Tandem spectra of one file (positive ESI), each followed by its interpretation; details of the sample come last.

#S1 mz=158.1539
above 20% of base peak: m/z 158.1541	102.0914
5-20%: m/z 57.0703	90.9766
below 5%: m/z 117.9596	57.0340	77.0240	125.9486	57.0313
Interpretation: Ion C9H20NO+, likely [M+H]+ of C9H19NO; structure open. Confidence 0.95. Elutes at 527 s.
Peak assignments: 158.1541: precursor; 102.0914: C5H12NO+ (C4H8 lost); 57.0703: C4H9+; 57.0340: C3H5O+

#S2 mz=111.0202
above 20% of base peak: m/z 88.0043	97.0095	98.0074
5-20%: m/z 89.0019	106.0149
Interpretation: No confident match or formula. Elutes at 634 s.

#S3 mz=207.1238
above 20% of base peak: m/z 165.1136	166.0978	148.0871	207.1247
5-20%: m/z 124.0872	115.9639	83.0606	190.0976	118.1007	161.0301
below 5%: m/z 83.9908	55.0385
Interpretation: Composition C10H15N4O+; not identified further. Confidence 1.00. Elutes at 565 s.
Peak assignments: 207.1247: precursor; 190.0976: C10H12N3O+ (NH3 lost); 166.0978: C8H12N3O+ (C2H3N lost); 165.1136: C8H13N4+ (C2H2O lost); 148.0871: C8H10N3+ (C2H5NO lost); 124.0872: C6H10N3+ (C4H5NO lost); 83.0606: C4H7N2+

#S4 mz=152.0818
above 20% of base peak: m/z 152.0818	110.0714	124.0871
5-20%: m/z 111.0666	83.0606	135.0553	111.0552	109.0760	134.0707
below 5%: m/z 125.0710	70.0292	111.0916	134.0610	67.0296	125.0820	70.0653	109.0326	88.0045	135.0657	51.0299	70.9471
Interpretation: Composition C7H10N3O+; not identified further. Confidence 1.00. Elutes at 560 s.
Peak assignments: 152.0818: precursor; 135.0553: C7H7N2O+ (NH3 lost); 134.0707: C7H8N3+ (H2O lost); 125.0710: C6H9N2O+ (HCN lost); 124.0871: C6H10N3+ (CO lost); 111.0552: C5H7N2O+ (C2H3N lost); 110.0714: C5H8N3+ (C2H2O lost); 109.0760: C6H9N2+ (HNCO lost); 83.0606: C4H7N2+ (C3H3NO lost); 70.0653: C4H8N+ (C3H2N2O lost); 70.0292: C3H4NO+ (C4H6N2 lost); 67.0296: C3H3N2+ (C4H7NO lost)

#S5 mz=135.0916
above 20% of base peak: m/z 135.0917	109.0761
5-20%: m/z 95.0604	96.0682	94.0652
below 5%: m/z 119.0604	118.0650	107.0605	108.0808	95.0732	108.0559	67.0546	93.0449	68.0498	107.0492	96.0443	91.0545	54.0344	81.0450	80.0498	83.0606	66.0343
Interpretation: Composition C8H11N2+; not identified further. Confidence 1.00. Elutes at 707 s.
Peak assignments: 135.0917: precursor; 119.0604: C7H7N2+ (CH4 lost); 118.0650: C8H8N+ (NH3 lost); 109.0761: C6H9N2+ (C2H2 lost); 108.0808: C7H10N+ (HCN lost); 107.0605: C6H7N2+ (C2H4 lost); 95.0604: C5H7N2+ (C3H4 lost); 94.0652: C6H8N+ (C2H3N lost); 67.0546: C5H7+ (C3H4N2 lost)

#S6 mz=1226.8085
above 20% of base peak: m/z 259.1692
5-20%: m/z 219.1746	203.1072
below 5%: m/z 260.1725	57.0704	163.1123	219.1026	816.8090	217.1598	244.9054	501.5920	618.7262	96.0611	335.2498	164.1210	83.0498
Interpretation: No annotation. Elutes at 585 s.

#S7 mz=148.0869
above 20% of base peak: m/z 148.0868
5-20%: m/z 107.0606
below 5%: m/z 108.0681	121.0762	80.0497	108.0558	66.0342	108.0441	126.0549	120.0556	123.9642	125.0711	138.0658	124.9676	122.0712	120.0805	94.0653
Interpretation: Composition C8H10N3+; not identified further. Possibly formed in the source. Confidence 1.00. Elutes at 704 s.
Peak assignments: 148.0868: precursor; 122.0712: C6H8N3+ (C2H2 lost); 121.0762: C7H9N2+ (HCN lost); 120.0556: C6H6N3+ (C2H4 lost); 108.0681: C6H8N2+•; 108.0558: C5H6N3+ (C3H4 lost); 107.0606: C6H7N2+ (C2H3N lost); 94.0653: C6H8N+ (C2H2N2 lost); 80.0497: C5H6N+ (C3H4N2 lost); 66.0342: C4H4N+ (C4H6N2 lost)

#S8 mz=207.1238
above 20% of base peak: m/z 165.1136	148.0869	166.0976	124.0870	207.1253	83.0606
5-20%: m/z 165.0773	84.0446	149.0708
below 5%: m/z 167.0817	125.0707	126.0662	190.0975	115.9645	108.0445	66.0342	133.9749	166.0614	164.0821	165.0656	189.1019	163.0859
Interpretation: Ion C10H15N4O+, likely [M+H]+ of C10H14N4O; structure open. Confidence 0.80. Elutes at 703 s.
Peak assignments: 207.1253: precursor; 166.0976: C8H12N3O+ (C2H3N lost); 165.1136: C8H13N4+ (C2H2O lost); 165.0773: C7H9N4O+ (C3H6 lost); 149.0708: C8H9N2O+ (C2H6N2 lost); 148.0869: C8H10N3+ (C2H5NO lost); 124.0870: C6H10N3+ (C4H5NO lost); 84.0446: C4H6NO+; 83.0606: C4H7N2+

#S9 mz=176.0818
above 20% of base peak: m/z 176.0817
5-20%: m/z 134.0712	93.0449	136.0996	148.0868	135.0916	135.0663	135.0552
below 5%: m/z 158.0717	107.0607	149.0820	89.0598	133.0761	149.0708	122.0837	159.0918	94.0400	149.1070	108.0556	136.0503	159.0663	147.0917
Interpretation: Composition C9H10N3O+; not identified further. Confidence 0.99. Elutes at 704 s.
Peak assignments: 176.0817: precursor; 158.0717: C9H8N3+ (H2O lost); 149.0708: C8H9N2O+ (HCN lost); 148.0868: C8H10N3+ (CO lost); 136.0503: C6H6N3O+ (C3H4 lost); 135.0552: C7H7N2O+ (C2H3N lost); 134.0712: C7H8N3+ (C2H2O lost); 133.0761: C8H9N2+ (HNCO lost); 122.0837: C7H10N2+•; 108.0556: C5H6N3+ (C4H4O lost); 107.0607: C6H7N2+ (C3H3NO lost); 94.0400: C4H4N3+ (C5H6O lost); 93.0449: C5H5N2+ (C4H5NO lost)

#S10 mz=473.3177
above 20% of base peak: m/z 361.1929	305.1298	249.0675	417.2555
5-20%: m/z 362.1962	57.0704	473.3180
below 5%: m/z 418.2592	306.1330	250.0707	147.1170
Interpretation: Ion C29H46O3P+, likely [M+H]+ of C29H45O3P; structure open. Confidence 0.94. Elutes at 543 s.
Peak assignments: 473.3180: precursor; 417.2555: C25H38O3P+ (C4H8 lost); 361.1929: C21H30O3P+; 305.1298: C17H22O3P+; 249.0675: C13H14O3P+; 57.0704: C4H9+
Candidates for C29H45O3P [M+H]+, with the chance of each: CC(C)(C)c1ccc(OP(C)(=O)Oc2ccc(C(C)(C)C)cc2C(C)(C)C)c(C(C)(C)C)c1: 0.25; bis(2,4-ditert-butylphenyl) methyl phosphite, COP(Oc1ccc(C(C)(C)C)cc1C(C)(C)C)Oc1ccc(C(C)(C)C)cc1C(C)(C)C: 0.14; Cc1cc(C(C)(C)C)c(OP(O)Oc2ccc(C(C)(C)C)cc2C(C)(C)C)c(C(C)(C)C)c1: 0.11; other: 0.50

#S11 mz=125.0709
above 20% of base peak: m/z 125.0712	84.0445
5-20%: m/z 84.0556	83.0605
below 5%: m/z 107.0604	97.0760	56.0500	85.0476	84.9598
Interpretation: Composition C6H9N2O+; not identified further. Confidence 1.00. Elutes at 706 s.
Peak assignments: 125.0712: precursor; 107.0604: C6H7N2+ (H2O lost); 84.0445: C4H6NO+ (C2H3N lost); 83.0605: C4H7N2+ (C2H2O lost)

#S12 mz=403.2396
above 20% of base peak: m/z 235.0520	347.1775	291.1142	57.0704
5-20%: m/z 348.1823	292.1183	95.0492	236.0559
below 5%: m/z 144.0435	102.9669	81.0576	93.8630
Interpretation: Ion C24H36O3P+, likely [M+H]+ of C24H35O3P; structure open. Class: Benzene and substituted derivatives. Confidence 0.97. Elutes at 547 s.
Peak assignments: 347.1775: C20H28O3P+ (C4H8 lost); 291.1142: C16H20O3P+; 235.0520: C12H12O3P+; 57.0704: C4H9+
Candidates for C24H35O3P [M+H]+, with the chance of each: CC(C)(C)c1ccc(OP(O)Oc2ccc(C(C)(C)C)cc2C(C)(C)C)cc1: 0.12; CC(C)(C)c1ccc(OP(O)Oc2ccccc2C(C)(C)C)c(C(C)(C)C)c1: 0.09; CCCCOP(Oc1ccc(C(C)(C)C)cc1)Oc1ccc(C(C)(C)C)cc1 (in silico): 0.04; other: 0.75

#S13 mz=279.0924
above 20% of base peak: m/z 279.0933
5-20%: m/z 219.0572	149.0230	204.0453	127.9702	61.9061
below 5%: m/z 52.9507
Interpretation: Not annotated. Elutes at 544 s.

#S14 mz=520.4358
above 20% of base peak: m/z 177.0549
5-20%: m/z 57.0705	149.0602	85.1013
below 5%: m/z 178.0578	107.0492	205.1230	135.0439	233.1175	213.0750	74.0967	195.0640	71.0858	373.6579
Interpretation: Ion C32H58NO4+, likely [M+NH4]+ of C32H54O4; structure open. Confidence 0.98. Elutes at 603 s.
Peak assignments: 177.0549: C10H9O3+; 149.0602: C9H9O2+; 85.1013: C6H13+; 57.0705: C4H9+

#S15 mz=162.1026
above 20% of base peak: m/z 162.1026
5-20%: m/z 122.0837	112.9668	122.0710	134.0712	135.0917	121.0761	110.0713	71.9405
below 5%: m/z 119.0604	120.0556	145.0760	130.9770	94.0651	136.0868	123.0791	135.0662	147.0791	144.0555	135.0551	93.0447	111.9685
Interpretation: Composition C9H12N3+; not identified further. Confidence 0.93. Elutes at 705 s.
Peak assignments: 162.1026: precursor; 145.0760: C9H9N2+ (NH3 lost); 136.0868: C7H10N3+ (C2H2 lost); 135.0917: C8H11N2+ (HCN lost); 134.0712: C7H8N3+ (C2H4 lost); 123.0791: C6H9N3+•; 122.0837: C7H10N2+•; 122.0710: C6H8N3+ (C3H4 lost); 121.0761: C7H9N2+ (C2H3N lost); 120.0556: C6H6N3+ (C3H6 lost); 119.0604: C7H7N2+ (C2H5N lost); 110.0713: C5H8N3+ (C4H4 lost); 94.0651: C6H8N+ (C3H4N2 lost); 93.0447: C5H5N2+ (C4H7N lost)

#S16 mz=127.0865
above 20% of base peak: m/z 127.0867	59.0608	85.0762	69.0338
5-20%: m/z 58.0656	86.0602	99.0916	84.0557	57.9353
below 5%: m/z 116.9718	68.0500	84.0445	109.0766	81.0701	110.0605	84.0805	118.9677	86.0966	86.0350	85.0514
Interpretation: Composition C6H11N2O+; not identified further. Confidence 1.00. Elutes at 527 s.
Peak assignments: 127.0867: precursor; 110.0605: C6H8NO+ (NH3 lost); 109.0766: C6H9N2+ (H2O lost); 99.0916: C5H11N2+ (CO lost); 86.0602: C4H8NO+ (C2H3N lost); 85.0762: C4H9N2+ (C2H2O lost); 84.0445: C4H6NO+ (C2H5N lost); 69.0338: C4H5O+ (C2H6N2 lost); 68.0500: C4H6N+ (C2H5NO lost); 59.0608: C2H7N2+ (C4H4O lost); 58.0656: C3H8N+ (C3H3NO lost)

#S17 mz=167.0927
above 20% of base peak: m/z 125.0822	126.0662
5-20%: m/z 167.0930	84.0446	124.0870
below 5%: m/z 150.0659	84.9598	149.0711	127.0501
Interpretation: Composition C7H11N4O+; not identified further. Class: Organonitrogen compounds. Confidence 0.98. Elutes at 702 s.
Peak assignments: 167.0930: precursor; 126.0662: C5H8N3O+ (C2H3N lost); 125.0822: C5H9N4+ (C2H2O lost); 124.0870: C6H10N3+ (HNCO lost); 84.0446: C4H6NO+ (C3H5N3 lost)

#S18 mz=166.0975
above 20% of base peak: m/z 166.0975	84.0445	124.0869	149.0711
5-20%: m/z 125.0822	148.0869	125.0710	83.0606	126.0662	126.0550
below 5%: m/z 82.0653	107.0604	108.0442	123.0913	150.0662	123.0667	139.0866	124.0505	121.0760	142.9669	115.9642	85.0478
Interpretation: Composition C8H12N3O+; not identified further. Confidence 1.00. Elutes at 703 s.
Peak assignments: 166.0975: precursor; 150.0662: C7H8N3O+ (CH4 lost); 149.0711: C8H9N2O+ (NH3 lost); 148.0869: C8H10N3+ (H2O lost); 126.0662: C5H8N3O+ (C3H4 lost); 125.0710: C6H9N2O+ (C2H3N lost); 124.0869: C6H10N3+ (C2H2O lost); 123.0913: C7H11N2+ (HNCO lost); 108.0442: C6H6NO+ (C2H6N2 lost); 107.0604: C6H7N2+ (C2H5NO lost); 84.0445: C4H6NO+ (C4H6N2 lost); 83.0606: C4H7N2+ (C4H5NO lost); 82.0653: C5H8N+ (C3H4N2O lost)

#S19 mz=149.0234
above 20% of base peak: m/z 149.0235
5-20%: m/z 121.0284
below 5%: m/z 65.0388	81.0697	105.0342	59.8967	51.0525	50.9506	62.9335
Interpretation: Composition C8H5O3+; not identified further. Confidence 0.98. Elutes at 581 s.
Peak assignments: 149.0235: precursor; 121.0284: C7H5O2+ (CO lost); 105.0342: C7H5O+ (CO2 lost); 65.0388: C5H5+ (C3O3 lost)

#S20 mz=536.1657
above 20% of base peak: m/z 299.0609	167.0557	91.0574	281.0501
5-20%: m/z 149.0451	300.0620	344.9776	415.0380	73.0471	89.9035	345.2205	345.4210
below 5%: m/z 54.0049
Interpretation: No annotation. Elutes at 598 s.

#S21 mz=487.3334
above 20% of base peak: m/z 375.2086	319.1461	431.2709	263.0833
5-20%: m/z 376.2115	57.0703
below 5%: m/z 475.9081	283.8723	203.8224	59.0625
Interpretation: Ion C30H48O3P+, likely [M+H]+ of C30H47O3P; structure open. Class: Benzene and substituted derivatives. Confidence 0.98. Elutes at 555 s.
Peak assignments: 431.2709: C26H40O3P+ (C4H8 lost); 375.2086: C22H32O3P+; 319.1461: C18H24O3P+; 263.0833: C14H16O3P+; 57.0703: C4H9+
Candidates for C30H47O3P [M+H]+, with the chance of each: CCP(=O)(Oc1ccc(C(C)(C)C)cc1C(C)(C)C)Oc1ccc(C(C)(C)C)cc1C(C)(C)C (in silico): 0.08; bis(2,4-ditert-butyl-6-methylphenyl) hydrogen phosphite, Cc1cc(C(C)(C)C)cc(C(C)(C)C)c1OP(O)Oc1c(C)cc(C(C)(C)C)cc1C(C)(C)C: 0.06; bis(2,4-ditert-butylphenyl) ethyl phosphite, CCOP(Oc1ccc(C(C)(C)C)cc1C(C)(C)C)Oc1ccc(C(C)(C)C)cc1C(C)(C)C: 0.04; bis(2,6-ditert-butyl-4-methylphenyl) hydrogen phosphite, Cc1cc(C(C)(C)C)c(OP(O)Oc2c(C(C)(C)C)cc(C)cc2C(C)(C)C)c(C(C)(C)C)c1: 0.04; other: 0.78

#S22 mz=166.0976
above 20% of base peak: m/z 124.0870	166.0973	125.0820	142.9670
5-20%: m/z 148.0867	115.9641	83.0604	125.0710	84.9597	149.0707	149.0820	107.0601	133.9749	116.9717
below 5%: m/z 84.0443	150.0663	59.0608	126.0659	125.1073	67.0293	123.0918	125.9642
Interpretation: Ion C8H12N3O+, likely [M+H]+ of C8H11N3O; structure open. Confidence 0.97. Elutes at 506 s.
Peak assignments: 166.0973: precursor; 150.0663: C7H8N3O+ (CH4 lost); 149.0707: C8H9N2O+ (NH3 lost); 148.0867: C8H10N3+ (H2O lost); 125.0710: C6H9N2O+ (C2H3N lost); 124.0870: C6H10N3+ (C2H2O lost); 107.0601: C6H7N2+ (C2H5NO lost); 84.0443: C4H6NO+ (C4H6N2 lost); 83.0604: C4H7N2+ (C4H5NO lost); 59.0608: C2H7N2+

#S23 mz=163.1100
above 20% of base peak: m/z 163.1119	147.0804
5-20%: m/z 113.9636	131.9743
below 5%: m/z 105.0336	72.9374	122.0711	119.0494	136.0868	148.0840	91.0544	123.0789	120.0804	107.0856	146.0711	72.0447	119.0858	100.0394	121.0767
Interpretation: Not annotated. Elutes at 558 s.

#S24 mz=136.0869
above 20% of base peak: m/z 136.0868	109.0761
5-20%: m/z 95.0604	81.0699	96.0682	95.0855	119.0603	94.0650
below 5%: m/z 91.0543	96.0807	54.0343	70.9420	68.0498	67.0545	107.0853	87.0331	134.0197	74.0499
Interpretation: Composition C7H10N3+; not identified further. Confidence 1.00. Elutes at 508 s.
Peak assignments: 136.0868: precursor; 119.0603: C7H7N2+ (NH3 lost); 109.0761: C6H9N2+ (HCN lost); 96.0807: C6H10N+ (CN2 lost); 95.0604: C5H7N2+ (C2H3N lost); 94.0650: C6H8N+ (CH2N2 lost); 81.0699: C6H9+ (CHN3 lost); 68.0498: C4H6N+ (C3H4N2 lost); 67.0545: C5H7+ (C2H3N3 lost); 54.0343: C3H4N+ (C4H6N2 lost)

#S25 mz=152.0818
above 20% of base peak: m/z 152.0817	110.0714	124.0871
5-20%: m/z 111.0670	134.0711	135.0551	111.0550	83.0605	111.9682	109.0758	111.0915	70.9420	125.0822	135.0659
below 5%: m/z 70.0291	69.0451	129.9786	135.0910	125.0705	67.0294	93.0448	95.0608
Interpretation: Composition C7H10N3O+; not identified further. Confidence 1.00. Elutes at 529 s.
Peak assignments: 152.0817: precursor; 135.0551: C7H7N2O+ (NH3 lost); 134.0711: C7H8N3+ (H2O lost); 125.0705: C6H9N2O+ (HCN lost); 124.0871: C6H10N3+ (CO lost); 111.0550: C5H7N2O+ (C2H3N lost); 110.0714: C5H8N3+ (C2H2O lost); 109.0758: C6H9N2+ (HNCO lost); 95.0608: C5H7N2+ (C2H3NO lost); 93.0448: C5H5N2+ (C2H5NO lost); 83.0605: C4H7N2+ (C3H3NO lost); 70.0291: C3H4NO+ (C4H6N2 lost); 69.0451: C3H5N2+ (C4H5NO lost); 67.0294: C3H3N2+ (C4H7NO lost)
Candidates for C7H11N3O2 [M+H-H2O]+, with the chance of each: 3-amino-4-(1H-imidazol-5-yl)butanoic acid, NC(CC(=O)O)Cc1cnc[nH]1: 0.30; 1-Methyl-L-histidine, Cn1cnc(CC(N)C(=O)O)c1: 0.04; other: 0.66

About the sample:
MS platform: Q Exactive
Run type: blank
Title: SEED - Saliva Dataset
Tags: saliva, human, SEED
Accession: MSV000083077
